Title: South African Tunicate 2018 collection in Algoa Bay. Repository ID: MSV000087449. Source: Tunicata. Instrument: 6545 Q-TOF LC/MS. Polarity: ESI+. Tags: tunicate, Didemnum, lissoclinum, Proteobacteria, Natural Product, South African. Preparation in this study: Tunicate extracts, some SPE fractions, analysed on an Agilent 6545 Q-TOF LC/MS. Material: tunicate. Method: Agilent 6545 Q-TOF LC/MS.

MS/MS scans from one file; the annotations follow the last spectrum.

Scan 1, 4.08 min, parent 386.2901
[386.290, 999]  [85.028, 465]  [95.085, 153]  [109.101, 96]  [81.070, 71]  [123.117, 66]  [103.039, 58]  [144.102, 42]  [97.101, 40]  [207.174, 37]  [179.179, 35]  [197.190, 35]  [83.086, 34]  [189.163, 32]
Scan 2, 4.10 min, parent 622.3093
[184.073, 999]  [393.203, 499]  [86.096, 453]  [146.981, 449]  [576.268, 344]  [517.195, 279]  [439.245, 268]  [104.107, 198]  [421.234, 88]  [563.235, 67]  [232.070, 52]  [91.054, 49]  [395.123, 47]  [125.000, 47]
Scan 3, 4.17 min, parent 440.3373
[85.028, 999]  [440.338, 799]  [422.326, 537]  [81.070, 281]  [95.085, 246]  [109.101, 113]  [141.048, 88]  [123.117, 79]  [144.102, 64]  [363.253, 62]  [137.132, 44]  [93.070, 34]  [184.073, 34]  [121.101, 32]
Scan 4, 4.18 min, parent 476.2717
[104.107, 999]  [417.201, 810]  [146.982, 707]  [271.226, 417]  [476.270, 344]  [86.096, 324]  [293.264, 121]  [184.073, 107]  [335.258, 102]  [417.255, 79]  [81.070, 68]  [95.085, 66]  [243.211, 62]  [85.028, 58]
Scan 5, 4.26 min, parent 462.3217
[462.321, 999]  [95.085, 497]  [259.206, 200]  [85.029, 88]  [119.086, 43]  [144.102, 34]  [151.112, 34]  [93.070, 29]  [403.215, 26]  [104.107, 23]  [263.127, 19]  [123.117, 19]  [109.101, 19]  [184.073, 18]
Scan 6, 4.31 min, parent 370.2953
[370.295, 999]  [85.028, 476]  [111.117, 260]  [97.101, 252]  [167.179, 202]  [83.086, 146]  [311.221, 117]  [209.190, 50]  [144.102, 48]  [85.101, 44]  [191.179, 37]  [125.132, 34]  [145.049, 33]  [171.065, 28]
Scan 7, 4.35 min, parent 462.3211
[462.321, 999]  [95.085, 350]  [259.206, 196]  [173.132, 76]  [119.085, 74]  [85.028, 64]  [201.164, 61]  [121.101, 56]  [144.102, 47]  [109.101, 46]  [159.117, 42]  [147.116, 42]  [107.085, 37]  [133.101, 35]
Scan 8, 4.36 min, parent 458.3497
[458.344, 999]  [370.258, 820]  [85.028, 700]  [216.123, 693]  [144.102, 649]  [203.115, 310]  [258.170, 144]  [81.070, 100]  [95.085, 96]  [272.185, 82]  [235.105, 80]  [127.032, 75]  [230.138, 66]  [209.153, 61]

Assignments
1 (386.2901): Fragments are those of a acylcarnitine. Mass fits CAR 14:1;O, C21H39NO5, as [M+H]+.
Fragment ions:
386.290: precursor
207.174: C14H23O+ loss of C7H17NO4
197.190: C13H25O+ loss of C8H15NO4
189.163: C14H21+ loss of C7H19NO5
179.179: C13H23+
144.102: C7H14NO2+
123.117: C9H15+
109.101: C8H13+
103.039: C4H7O3+
97.101: C7H13+
95.085: C7H11+
85.028: C4H5O2+
83.086: C6H11+
81.070: C6H9+
2 (622.3093): The ion is C30H50NNaO9P+. Likely class: Glycerophospholipids. Confidence 0.98.
Fragment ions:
576.268: C28H44NNaO8P+ loss of C2H6O
563.235: C27H41NaO9P+ loss of C3H9N
232.070: C7H16NNaO4P+
146.981: C2H5NaO4P+
104.107: C5H14NO+
91.054: C7H7+
86.096: C5H12N+
3 (440.3373): acylcarnitine; CAR 18:2;O; C25H45NO5; [M+H]+. Only the carbons, unsaturation and extra oxygens of the chain are known.
Fragment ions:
440.338: precursor
422.326: C25H44NO4+ loss of H2O
363.253: C22H35O4+ loss of C3H11NO
144.102: C7H14NO2+
137.132: C10H17+
123.117: C9H15+
109.101: C8H13+
95.085: C7H11+
85.028: C4H5O2+
81.070: C6H9+
4 (476.2717): The ion is C21H44NNaO7P+. Confidence 0.93.
Fragment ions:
476.270: precursor
417.201: C18H35NaO7P+ loss of C3H9N
271.226: C16H31O3+
243.211: C18H27+
146.982: C2H5NaO4P+
104.107: C5H14NO+
95.085: C7H11+
86.096: C5H12N+
85.028: C4H5O2+
81.070: C6H9+
5 (462.3217): The ion is C27H44NO5+.
Fragment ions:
462.321: precursor
259.206: C18H27O+
151.112: C10H15O+
144.102: C7H14NO2+
119.086: C9H11+
104.107: C5H14NO+
95.085: C7H11+
93.070: C7H9+
85.029: C4H5O2+
6 (370.2953): Level 3: CAR 14:1 | C21H39NO4 | [M+H]+. The chain is known only by its carbons and double bonds.
Fragment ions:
370.295: precursor
311.221: C18H31O4+ loss of C3H9N
209.190: C14H25O+ loss of C7H15NO3
191.179: C14H23+ loss of C7H17NO4
171.065: C8H11O4+ loss of C13H29N
167.179: C12H23+
145.049: C6H9O4+
144.102: C7H14NO2+
125.132: C9H17+
111.117: C8H15+
97.101: C7H13+
85.101: C6H13+
85.028: C4H5O2+
83.086: C6H11+
7 (462.3211): The ion is C27H44NO5+.
Fragment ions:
462.321: precursor
259.206: C18H27O+
201.164: C15H21+
173.132: C13H17+
159.117: C12H15+
147.116: C11H15+
144.102: C7H14NO2+
133.101: C10H13+
121.101: C9H13+
119.085: C9H11+
109.101: C8H13+
107.085: C8H11+
95.085: C7H11+
85.028: C4H5O2+
8 (458.3497): Lipid: CAR 18:1;O2 (C25H47NO6, [M+H]+). Only the carbons, unsaturation and extra oxygens of the chain are known.
Fragment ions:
458.344: precursor
370.258: C20H36NO5+ loss of C5H12O
272.185: C14H26NO4+ loss of C11H22O2
258.170: C13H24NO4+
230.138: C11H20NO4+
216.123: C10H18NO4+
209.153: C13H21O2+
144.102: C7H14NO2+
95.085: C7H11+
85.028: C4H5O2+
81.070: C6H9+
